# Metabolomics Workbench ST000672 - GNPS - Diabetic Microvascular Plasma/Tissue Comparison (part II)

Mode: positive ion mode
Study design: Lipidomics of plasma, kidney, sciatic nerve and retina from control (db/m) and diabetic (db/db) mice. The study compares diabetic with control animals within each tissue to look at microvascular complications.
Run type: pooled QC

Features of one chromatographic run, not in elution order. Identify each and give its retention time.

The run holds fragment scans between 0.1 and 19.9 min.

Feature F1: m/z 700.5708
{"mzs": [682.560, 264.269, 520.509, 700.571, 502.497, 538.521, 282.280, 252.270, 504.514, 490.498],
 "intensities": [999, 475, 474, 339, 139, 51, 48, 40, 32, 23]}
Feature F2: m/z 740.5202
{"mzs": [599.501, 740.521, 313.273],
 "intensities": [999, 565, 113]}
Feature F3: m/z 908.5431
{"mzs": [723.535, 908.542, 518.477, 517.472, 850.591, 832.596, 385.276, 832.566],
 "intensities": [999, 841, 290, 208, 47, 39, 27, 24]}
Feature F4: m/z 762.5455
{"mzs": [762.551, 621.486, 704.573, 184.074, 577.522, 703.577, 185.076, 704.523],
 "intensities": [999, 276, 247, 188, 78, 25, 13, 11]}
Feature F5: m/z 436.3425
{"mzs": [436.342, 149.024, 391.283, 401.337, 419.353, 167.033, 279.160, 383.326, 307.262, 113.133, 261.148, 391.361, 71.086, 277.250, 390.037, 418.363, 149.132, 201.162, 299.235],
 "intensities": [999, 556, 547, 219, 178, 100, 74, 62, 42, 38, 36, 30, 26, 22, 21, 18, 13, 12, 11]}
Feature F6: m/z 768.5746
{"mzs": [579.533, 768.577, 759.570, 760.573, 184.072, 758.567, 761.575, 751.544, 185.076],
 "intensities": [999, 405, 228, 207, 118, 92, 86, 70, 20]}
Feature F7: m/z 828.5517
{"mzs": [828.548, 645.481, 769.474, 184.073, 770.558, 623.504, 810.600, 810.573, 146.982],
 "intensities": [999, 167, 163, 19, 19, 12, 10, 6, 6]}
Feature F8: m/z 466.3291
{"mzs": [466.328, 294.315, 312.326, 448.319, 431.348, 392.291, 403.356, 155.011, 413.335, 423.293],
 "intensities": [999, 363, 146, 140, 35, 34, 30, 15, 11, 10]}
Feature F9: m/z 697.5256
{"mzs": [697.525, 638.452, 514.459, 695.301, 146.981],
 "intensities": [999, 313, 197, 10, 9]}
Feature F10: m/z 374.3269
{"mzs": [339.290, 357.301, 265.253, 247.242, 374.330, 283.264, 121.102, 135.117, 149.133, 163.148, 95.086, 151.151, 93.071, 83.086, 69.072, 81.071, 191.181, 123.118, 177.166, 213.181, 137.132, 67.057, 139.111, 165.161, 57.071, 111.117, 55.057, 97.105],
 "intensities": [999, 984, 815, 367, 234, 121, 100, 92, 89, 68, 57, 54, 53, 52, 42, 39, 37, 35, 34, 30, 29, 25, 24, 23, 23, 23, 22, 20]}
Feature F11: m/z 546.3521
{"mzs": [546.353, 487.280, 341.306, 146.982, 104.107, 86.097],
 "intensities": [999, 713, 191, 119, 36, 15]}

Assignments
F1 (700.5708): Head-group and chain ions give hexosylceramide: HexCer 18:1;O2/16:0, C40H77NO8, [M+H]+. Double-bond positions are not determined. It comes off at 6.1 min.
Peak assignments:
- 252.270 C17H34N+
- 264.269 C18H34N+
- 282.280 C18H36NO+
- 502.497 C34H64NO+
- 520.509 C34H66NO2+
- 538.521 C34H68NO3+
- 682.560 C40H76NO7+
- 700.571 precursor
F2 (740.5202): The ion is C41H75NO8P+. Likely class: Glycerophospholipids. (p = 1.00). It comes off at 6.4 min.
Peak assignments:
- 313.273 C19H37O3+
- 599.501 C39H67O4+
- 740.521 precursor
F3 (908.5431): Fragments are those of a phosphatidylserine. Mass fits PS 46:12, C52H78NO10P, as [M+H]+. Sum composition; the individual chains are not resolved. It comes off at 5.0 min.
Peak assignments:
- 518.477 C30H64NO5+
- 908.542 precursor
F4 (762.5455): Lipid: PC O-36:7 (C44H76NO7P, [M+H]+). It comes off at 5.7 min.
Peak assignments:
- 184.074 C5H15NO4P+
- 577.522 C37H69O4+
- 762.551 precursor
F5 (436.3425): C26H46NO4+; most likely C26H42O4 as [M+NH4]+. No structure assigned. Likely class: Benzene and substituted derivatives. (p = 0.90). It comes off at 3.0 min.
Peak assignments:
- 71.086 C5H11+
- 113.133 C8H17+
- 149.024 C8H5O3+
- 167.033 C8H7O4+
- 279.160 C16H23O4+
- 307.262 C20H35O2+
- 391.283 C24H39O4+
- 436.342 precursor
F6 (768.5746): PG 34:0, C40H79O10P, [M+NH4]+; phosphatidylglycerol (or its isomer BMP) by its class-specific fragments. It comes off at 6.2 min.
Peak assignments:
- 579.533 C37H71O4+
- 768.577 precursor
F7 (828.5517): C46H80NNaO8P+; most likely C46H80NO8P as [M+Na]+. No structure assigned. Likely class: Glycerophospholipids. It comes off at 6.0 min.
Peak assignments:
- 769.474 C43H71NaO8P+
- 828.548 precursor
F8 (466.3291): C23H49NO6P+; most likely C23H48NO6P as [M+H]+. No structure assigned. Likely class: Glycerophospholipids. It comes off at 2.8 min.
Peak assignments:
- 294.315 C20H40N+
- 312.326 C20H42NO+
- 392.291 C20H43NO4P+
- 448.319 C23H47NO5P+
- 466.328 precursor
F9 (697.5256): Lipid SM 32:1;O2 (C37H75N2O6P, [M+Na]+); chains and positions are not fixed. It comes off at 5.0 min.
Peak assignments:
- 514.459 C32H61NNaO2+
- 638.452 C34H66NNaO6P+
- 697.525 precursor
F10 (374.3269): Lipid MG 18:1 (C21H40O4, [M+NH4]+); chains and positions are not fixed. It comes off at 2.8 min.
Peak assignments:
- 83.086 C6H11+
- 93.071 C7H9+
- 95.086 C7H11+
- 121.102 C9H13+
- 135.117 C10H15+
- 149.133 C11H17+
- 163.148 C12H19+
- 247.242 C18H31+
- 265.253 C18H33O+
- 283.264 C18H35O2+
- 339.290 C21H39O3+
- 357.301 C21H41O4+
- 374.330 precursor
F11 (546.3521): C26H54NO7P, seen as [M+Na]+: LPC 18:0. Compound class: lysophosphatidylcholine. It comes off at 2.2 min.
Peak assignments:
- 104.107 C5H14NO+
- 146.982 C2H5NaO4P+
- 341.306 C21H41O3+
- 487.280 C23H45NaO7P+
- 546.353 precursor
